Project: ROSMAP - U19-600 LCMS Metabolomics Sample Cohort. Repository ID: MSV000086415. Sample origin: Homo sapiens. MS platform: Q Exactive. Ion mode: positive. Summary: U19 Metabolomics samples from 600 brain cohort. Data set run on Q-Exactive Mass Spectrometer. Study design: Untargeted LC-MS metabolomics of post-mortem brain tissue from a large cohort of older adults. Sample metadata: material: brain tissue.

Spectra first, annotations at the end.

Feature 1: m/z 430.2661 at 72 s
72.082 : 18.75 <C4H10N+>; 84.045 : 8.31 <C4H6NO+>; 86.097 : 100.00 <C5H12N+>; 87.100 : 7.55; 130.050 : 31.84 <C5H8NO3+>; 143.118 : 8.92 <C7H15N2O+>; 147.077 : 78.27 <C5H11N2O3+>; 171.113 : 32.47 <C8H15N2O2+>;
260.160 : 34.74 <C11H22N3O4+>; 289.714 : 5.91
Feature 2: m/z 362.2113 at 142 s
70.066 : 11.55 <C4H8N+>; 72.082 : 55.91 <C4H10N+>; 86.097 : 100.00 <C5H12N+>; 120.066 : 11.69 <C4H10NO3+>; 120.081 : 12.08 <C8H10N+>; 146.118 : 10.89 <C7H16NO2+>; 150.059 : 14.03 <C5H12NO2S+>; 152.057 : 14.34;
185.165 : 49.41 <C10H21N2O+>; 213.160 : 19.29 <C11H21N2O2+>
Feature 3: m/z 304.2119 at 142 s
84.045 : 17.49 <C4H6NO+>; 88.040 : 27.69 <C3H6NO2+>; 101.060 : 41.55 <C5H9O2+>; 102.055 : 20.39 <C4H8NO2+>; 130.050 : 39.28 <C5H8NO3+>; 148.061 : 62.50 <C5H10NO4+>; 149.096 : 40.70 <C10H13O+>; 207.138 : 100.00 <C13H19O2+ (loss of C2H11NO3)>;
225.149 : 31.69 <C13H21O3+ (loss of C2H9NO2)>; 243.159 : 17.81 <C13H23O4+ (loss of C2H7NO)>
Feature 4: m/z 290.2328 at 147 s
71.050 : 6.90 <C4H7O+>; 93.070 : 5.90 <C7H9+>; 107.086 : 12.00 <C8H11+>; 123.081 : 6.51 <C8H11O+>; 124.112 : 24.74; 125.096 : 31.45 <C8H13O+>; 143.107 : 100.00 <C8H15O2+>; 144.110 : 10.71;
169.086 : 6.97; 209.154 : 7.29 <C13H21O2+ (loss of C2H11NO2)>
Feature 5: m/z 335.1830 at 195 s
95.049 : 1.88 <C6H7O+>; 99.045 : 2.30 <C5H7O2+>; 125.096 : 1.60 <C8H13O+>; 133.101 : 1.58 <C10H13+>; 155.107 : 1.61 <C9H15O2+>; 164.930 : 4.13; 199.096 : 2.29 <C10H15O4+>; 205.081 : 2.62;
221.079 : 4.83 <C10H14NaO4+>; 335.183 : 100.00 <precursor>
Feature 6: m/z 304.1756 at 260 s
84.045 : 5.93; 88.040 : 9.17; 90.977 : 33.47; 102.055 : 5.38; 107.967 : 3.35; 113.060 : 100.00 <C6H9O2+>; 114.064 : 7.57; 130.050 : 15.15;
148.060 : 21.77; 158.045 : 3.09
Feature 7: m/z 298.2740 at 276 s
57.071 : 10.52 <C4H9+>; 67.055 : 10.36 <C5H7+>; 69.071 : 17.86 <C5H9+>; 81.071 : 24.05 <C6H9+>; 83.086 : 14.17 <C6H11+>; 95.086 : 19.69 <C7H11+>; 97.102 : 13.51 <C7H13+>; 109.102 : 12.24 <C8H13+>;
280.264 : 100.00 <C18H34NO+ (loss of H2O)>; 281.267 : 23.02

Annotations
1 (430.2661): C19H36N5O6+; most likely C19H35N5O6 as [M+H]+. No structure assigned.
Structure candidates for C19H35N5O6 [M+H]+, most likely first: CC(C)CC(NC(=O)C(NC(=O)C(C)N)C(C)C)C(=O)NC(CCC(N)=O)C(=O)O (in silico): 0.09; CCC(C)C(NC(=O)C(NC(=O)C(C)N)C(C)C)C(=O)NC(CCC(N)=O)C(=O)O (in silico): 0.03; not listed: 0.88
2 (362.2113): C16H32N3O4S+; most likely C16H31N3O4S as [M+H]+. No structure assigned. Likely class: Polypeptides.
Structure candidates for C16H31N3O4S [M+H]+, most likely first: Ile-Val-Met, CCC(C)C(N)C(=O)NC(C(=O)NC(CCSC)C(=O)O)C(C)C: 0.19; Leu-Val-Met, CSCCC(NC(=O)C(NC(=O)C(N)CC(C)C)C(C)C)C(=O)O: 0.05; Val-Ile-Met, CCC(C)C(NC(=O)C(N)C(C)C)C(=O)NC(CCSC)C(=O)O: 0.04; not listed: 0.72
3 (304.2119): Best ion formula, uncertain: C15H30NO5+. Confidence 0.52.
4 (290.2328): Ion formula C15H32NO4+; adduct and structure open.
5 (335.1830): Ion formula C17H28NaO5+; adduct and structure open. This ion alone may not settle the call.
6 (304.1756): Ion formula C14H26NO6+; adduct and structure open.
7 (298.2740): Level 3: related to SPB 17:1;O2, with +C (+12.0000 Da). So [M+H]+ of C18H35NO2. The link is tentative.
